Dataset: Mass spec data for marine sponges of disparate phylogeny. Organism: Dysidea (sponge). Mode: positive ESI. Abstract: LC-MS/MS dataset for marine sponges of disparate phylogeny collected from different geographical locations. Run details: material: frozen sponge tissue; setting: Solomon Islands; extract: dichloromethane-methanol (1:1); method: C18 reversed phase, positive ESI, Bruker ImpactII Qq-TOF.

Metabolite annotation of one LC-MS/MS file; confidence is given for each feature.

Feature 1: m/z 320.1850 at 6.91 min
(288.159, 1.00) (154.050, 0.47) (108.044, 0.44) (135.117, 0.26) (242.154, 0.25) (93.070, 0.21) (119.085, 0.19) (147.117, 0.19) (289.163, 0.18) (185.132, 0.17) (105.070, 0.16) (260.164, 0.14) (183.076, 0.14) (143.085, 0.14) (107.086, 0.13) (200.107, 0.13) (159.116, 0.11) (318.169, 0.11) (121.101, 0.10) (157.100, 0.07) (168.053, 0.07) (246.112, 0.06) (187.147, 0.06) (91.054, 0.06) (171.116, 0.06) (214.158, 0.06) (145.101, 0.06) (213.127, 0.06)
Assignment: Best ion formula, uncertain: C18H26NO4+. (p = 0.81).
Peak assignments: m/z 288.159 C17H22NO3+; m/z 260.164 C16H22NO2+; m/z 246.112 C14H16NO3+; m/z 242.154 C16H20NO+; m/z 213.127 C15H17O+; m/z 200.107 C13H14NO+; m/z 187.147 C14H19+; m/z 185.132 C14H17+; m/z 159.116 C12H15+; m/z 157.100 C12H13+; m/z 154.050 C7H8NO3+; m/z 147.117 C11H15+; m/z 145.101 C11H13+; m/z 143.085 C11H11+; m/z 119.085 C9H11+; m/z 108.044 C6H6NO+; m/z 107.086 C8H11+; m/z 105.070 C8H9+; m/z 93.070 C7H9+; m/z 91.054 C7H7+

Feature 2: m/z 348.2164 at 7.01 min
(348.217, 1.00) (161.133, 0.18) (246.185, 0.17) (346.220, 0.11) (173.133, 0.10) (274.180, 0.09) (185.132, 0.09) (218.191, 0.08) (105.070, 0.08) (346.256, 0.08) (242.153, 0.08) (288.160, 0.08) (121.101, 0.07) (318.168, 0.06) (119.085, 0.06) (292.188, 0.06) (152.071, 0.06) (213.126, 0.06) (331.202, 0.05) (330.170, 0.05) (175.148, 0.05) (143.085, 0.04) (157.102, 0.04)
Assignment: Ion formula C20H30NO4+; adduct and structure open. (p = 0.99).
Peak assignments: m/z 348.217 C20H30NO4+ (precursor); m/z 288.160 C17H22NO3+; m/z 274.180 C17H24NO2+; m/z 246.185 C16H24NO+; m/z 242.153 C16H20NO+; m/z 218.191 C15H24N+; m/z 185.132 C14H17+; m/z 175.148 C13H19+; m/z 173.133 C13H17+; m/z 161.133 C12H17+; m/z 157.102 C12H13+; m/z 152.071 C8H10NO2+; m/z 143.085 C11H11+; m/z 119.085 C9H11+; m/z 105.070 C8H9+

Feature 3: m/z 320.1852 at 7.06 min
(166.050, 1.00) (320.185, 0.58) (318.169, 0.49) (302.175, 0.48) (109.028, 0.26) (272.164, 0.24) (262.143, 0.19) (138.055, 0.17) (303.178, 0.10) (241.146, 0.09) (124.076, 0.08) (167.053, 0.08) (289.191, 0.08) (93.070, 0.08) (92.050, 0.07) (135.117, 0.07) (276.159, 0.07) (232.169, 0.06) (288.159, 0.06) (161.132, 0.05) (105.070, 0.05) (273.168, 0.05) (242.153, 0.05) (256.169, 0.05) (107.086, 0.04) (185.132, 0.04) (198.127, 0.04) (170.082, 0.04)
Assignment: Likely formula C18H25NO4 ([M+H]+, ion C18H26NO4+). (p = 0.83).
Peak assignments: m/z 320.185 C18H26NO4+ (precursor); m/z 302.175 C18H24NO3+; m/z 288.159 C17H22NO3+; m/z 276.159 C16H22NO3+; m/z 272.164 C17H22NO2+; m/z 262.143 C15H20NO3+; m/z 256.169 C17H22NO+; m/z 232.169 C15H22NO+; m/z 198.127 C14H16N+; m/z 185.132 C14H17+; m/z 170.082 C8H12NO3+; m/z 166.050 C8H8NO3+; m/z 161.132 C12H17+; m/z 138.055 C7H8NO2+; m/z 124.076 C7H10NO+; m/z 109.028 C6H5O2+; m/z 107.086 C8H11+; m/z 105.070 C8H9+; m/z 93.070 C7H9+; m/z 92.050 C6H6N+

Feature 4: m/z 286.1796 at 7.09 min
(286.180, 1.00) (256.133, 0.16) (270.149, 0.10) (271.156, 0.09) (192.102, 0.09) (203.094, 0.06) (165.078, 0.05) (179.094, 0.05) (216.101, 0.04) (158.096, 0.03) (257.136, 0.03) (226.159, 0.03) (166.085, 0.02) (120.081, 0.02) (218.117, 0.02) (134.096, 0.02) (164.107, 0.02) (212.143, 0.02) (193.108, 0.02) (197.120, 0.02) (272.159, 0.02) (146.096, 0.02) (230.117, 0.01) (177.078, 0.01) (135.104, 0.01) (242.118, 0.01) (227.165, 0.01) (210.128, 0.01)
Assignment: Ion formula C18H24NO2+; adduct and structure open. (p = 0.94).
Peak assignments: m/z 286.180 C18H24NO2+ (precursor); m/z 271.156 C17H21NO2+•; m/z 270.149 C17H20NO2+; m/z 256.133 C16H18NO2+; m/z 242.118 C15H16NO2+; m/z 230.117 C14H16NO2+; m/z 226.159 C16H20N+; m/z 218.117 C13H16NO2+; m/z 216.101 C13H14NO2+; m/z 212.143 C15H18N+; m/z 210.128 C15H16N+; m/z 203.094 C12H13NO2+•; m/z 192.102 C11H14NO2+; m/z 179.094 C10H13NO2+•; m/z 166.085 C9H12NO2+; m/z 165.078 C9H11NO2+•; m/z 164.107 C10H14NO+; m/z 158.096 C11H12N+; m/z 146.096 C10H12N+; m/z 134.096 C9H12N+; m/z 120.081 C8H10N+

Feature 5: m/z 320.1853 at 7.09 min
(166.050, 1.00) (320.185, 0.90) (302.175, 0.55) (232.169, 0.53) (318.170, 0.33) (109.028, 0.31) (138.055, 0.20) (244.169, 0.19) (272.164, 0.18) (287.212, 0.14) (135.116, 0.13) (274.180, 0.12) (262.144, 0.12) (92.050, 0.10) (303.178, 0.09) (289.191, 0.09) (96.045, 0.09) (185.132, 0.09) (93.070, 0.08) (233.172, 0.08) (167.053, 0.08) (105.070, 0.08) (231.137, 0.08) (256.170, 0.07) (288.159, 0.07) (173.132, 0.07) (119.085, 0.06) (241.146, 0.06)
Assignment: Likely formula C18H25NO4 ([M+H]+, ion C18H26NO4+). (p = 0.82).
Peak assignments: m/z 320.185 C18H26NO4+ (precursor); m/z 302.175 C18H24NO3+; m/z 288.159 C17H22NO3+; m/z 274.180 C17H24NO2+; m/z 272.164 C17H22NO2+; m/z 262.144 C15H20NO3+; m/z 256.170 C17H22NO+; m/z 244.169 C16H22NO+; m/z 232.169 C15H22NO+; m/z 231.137 C15H19O2+; m/z 185.132 C14H17+; m/z 173.132 C13H17+; m/z 166.050 C8H8NO3+; m/z 138.055 C7H8NO2+; m/z 119.085 C9H11+; m/z 109.028 C6H5O2+; m/z 105.070 C8H9+; m/z 96.045 C5H6NO+; m/z 93.070 C7H9+; m/z 92.050 C6H6N+

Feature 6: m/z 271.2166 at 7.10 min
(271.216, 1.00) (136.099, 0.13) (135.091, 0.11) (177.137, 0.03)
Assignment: Likely formula C18H26N2 ([M+H]+, ion C18H27N2+). (p = 0.96).
Peak assignments: m/z 271.216 C18H27N2+ (precursor); m/z 136.099 C8H12N2+•; m/z 135.091 C8H11N2+

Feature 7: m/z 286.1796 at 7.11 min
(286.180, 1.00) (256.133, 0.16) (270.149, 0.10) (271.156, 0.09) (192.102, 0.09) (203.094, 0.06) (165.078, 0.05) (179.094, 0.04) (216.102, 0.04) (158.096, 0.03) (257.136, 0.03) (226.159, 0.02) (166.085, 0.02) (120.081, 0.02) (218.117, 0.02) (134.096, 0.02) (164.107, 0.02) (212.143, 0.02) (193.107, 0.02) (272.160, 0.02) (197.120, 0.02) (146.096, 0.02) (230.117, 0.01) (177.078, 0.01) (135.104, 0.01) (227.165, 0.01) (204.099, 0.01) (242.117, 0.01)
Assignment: Ion formula C18H24NO2+; adduct and structure open. (p = 0.94).
Peak assignments: m/z 286.180 C18H24NO2+ (precursor); m/z 271.156 C17H21NO2+•; m/z 270.149 C17H20NO2+; m/z 256.133 C16H18NO2+; m/z 242.117 C15H16NO2+; m/z 230.117 C14H16NO2+; m/z 226.159 C16H20N+; m/z 218.117 C13H16NO2+; m/z 216.102 C13H14NO2+; m/z 212.143 C15H18N+; m/z 203.094 C12H13NO2+•; m/z 197.120 C14H15N+•; m/z 192.102 C11H14NO2+; m/z 179.094 C10H13NO2+•; m/z 166.085 C9H12NO2+; m/z 165.078 C9H11NO2+•; m/z 164.107 C10H14NO+; m/z 158.096 C11H12N+; m/z 146.096 C10H12N+; m/z 134.096 C9H12N+; m/z 120.081 C8H10N+

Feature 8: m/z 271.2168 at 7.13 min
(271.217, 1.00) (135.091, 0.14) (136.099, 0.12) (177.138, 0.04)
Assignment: Likely formula C18H26N2 ([M+H]+, ion C18H27N2+). (p = 0.96).
Peak assignments: m/z 271.217 C18H27N2+ (precursor); m/z 177.138 C11H17N2+; m/z 136.099 C8H12N2+•; m/z 135.091 C8H11N2+

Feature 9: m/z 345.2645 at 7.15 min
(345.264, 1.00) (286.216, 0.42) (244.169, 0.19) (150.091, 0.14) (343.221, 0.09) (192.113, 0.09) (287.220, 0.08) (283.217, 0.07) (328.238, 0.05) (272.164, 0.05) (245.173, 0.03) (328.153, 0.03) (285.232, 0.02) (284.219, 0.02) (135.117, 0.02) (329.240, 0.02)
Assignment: Likely formula C20H32N4O ([M+H]+, ion C20H33N4O+). (p = 0.80).
Peak assignments: m/z 345.264 C20H33N4O+ (precursor); m/z 328.238 C20H30N3O+; m/z 286.216 C19H28NO+; m/z 285.232 C19H29N2+; m/z 283.217 C19H27N2+; m/z 244.169 C16H22NO+; m/z 192.113 C10H14N3O+; m/z 150.091 C9H12NO+

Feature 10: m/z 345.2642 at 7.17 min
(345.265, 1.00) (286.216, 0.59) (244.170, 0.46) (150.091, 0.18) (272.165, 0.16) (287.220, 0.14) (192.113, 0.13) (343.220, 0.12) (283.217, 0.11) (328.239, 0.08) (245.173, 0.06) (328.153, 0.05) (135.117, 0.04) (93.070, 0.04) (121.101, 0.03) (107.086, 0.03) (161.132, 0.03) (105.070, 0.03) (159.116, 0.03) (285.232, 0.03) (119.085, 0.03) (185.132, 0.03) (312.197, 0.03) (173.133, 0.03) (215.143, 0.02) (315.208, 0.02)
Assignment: Likely formula C20H32N4O ([M+H]+, ion C20H33N4O+). (p = 0.79).
Peak assignments: m/z 345.265 C20H33N4O+ (precursor); m/z 328.239 C20H30N3O+; m/z 286.216 C19H28NO+; m/z 285.232 C19H29N2+; m/z 283.217 C19H27N2+; m/z 244.170 C16H22NO+; m/z 215.143 C15H19O+; m/z 192.113 C10H14N3O+; m/z 185.132 C14H17+; m/z 173.133 C13H17+; m/z 161.132 C12H17+; m/z 159.116 C12H15+; m/z 150.091 C9H12NO+; m/z 119.085 C9H11+; m/z 107.086 C8H11+; m/z 105.070 C8H9+; m/z 93.070 C7H9+

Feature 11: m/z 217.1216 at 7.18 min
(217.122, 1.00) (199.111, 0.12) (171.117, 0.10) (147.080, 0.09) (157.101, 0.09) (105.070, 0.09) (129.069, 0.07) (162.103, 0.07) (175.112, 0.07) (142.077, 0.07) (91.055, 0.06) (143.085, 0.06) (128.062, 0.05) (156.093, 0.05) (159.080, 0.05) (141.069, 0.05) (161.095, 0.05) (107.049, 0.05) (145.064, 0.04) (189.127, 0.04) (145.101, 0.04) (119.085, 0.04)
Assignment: Ion formula C14H17O2+; adduct and structure open. (p = 1.00).
Peak assignments: m/z 217.122 C14H17O2+ (precursor); m/z 199.111 C14H15O+; m/z 189.127 C13H17O+; m/z 175.112 C12H15O+; m/z 171.117 C13H15+; m/z 162.103 C11H14O+•; m/z 161.095 C11H13O+; m/z 159.080 C11H11O+; m/z 157.101 C12H13+; m/z 156.093 C12H12+•; m/z 147.080 C10H11O+; m/z 145.101 C11H13+; m/z 145.064 C10H9O+; m/z 143.085 C11H11+; m/z 142.077 C11H10+•; m/z 141.069 C11H9+; m/z 129.069 C10H9+; m/z 128.062 C10H8+•; m/z 119.085 C9H11+; m/z 107.049 C7H7O+; m/z 105.070 C8H9+; m/z 91.055 C7H7+

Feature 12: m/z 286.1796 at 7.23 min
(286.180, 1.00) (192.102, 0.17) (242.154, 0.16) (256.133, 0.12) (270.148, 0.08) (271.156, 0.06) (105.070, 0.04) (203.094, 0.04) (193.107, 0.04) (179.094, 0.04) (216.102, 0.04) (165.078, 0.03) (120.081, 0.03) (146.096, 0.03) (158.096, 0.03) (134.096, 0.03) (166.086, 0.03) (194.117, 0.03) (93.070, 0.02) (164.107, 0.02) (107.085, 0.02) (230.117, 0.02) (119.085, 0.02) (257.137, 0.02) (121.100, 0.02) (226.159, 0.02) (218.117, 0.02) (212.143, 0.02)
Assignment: Ion formula C18H24NO2+; adduct and structure open. (p = 0.94).
Peak assignments: m/z 286.180 C18H24NO2+ (precursor); m/z 271.156 C17H21NO2+•; m/z 270.148 C17H20NO2+; m/z 256.133 C16H18NO2+; m/z 242.154 C16H20NO+; m/z 230.117 C14H16NO2+; m/z 226.159 C16H20N+; m/z 218.117 C13H16NO2+; m/z 216.102 C13H14NO2+; m/z 212.143 C15H18N+; m/z 203.094 C12H13NO2+•; m/z 194.117 C11H16NO2+; m/z 192.102 C11H14NO2+; m/z 179.094 C10H13NO2+•; m/z 166.086 C9H12NO2+; m/z 165.078 C9H11NO2+•; m/z 164.107 C10H14NO+; m/z 158.096 C11H12N+; m/z 146.096 C10H12N+; m/z 134.096 C9H12N+; m/z 120.081 C8H10N+; m/z 119.085 C9H11+; m/z 107.085 C8H11+; m/z 105.070 C8H9+; m/z 93.070 C7H9+
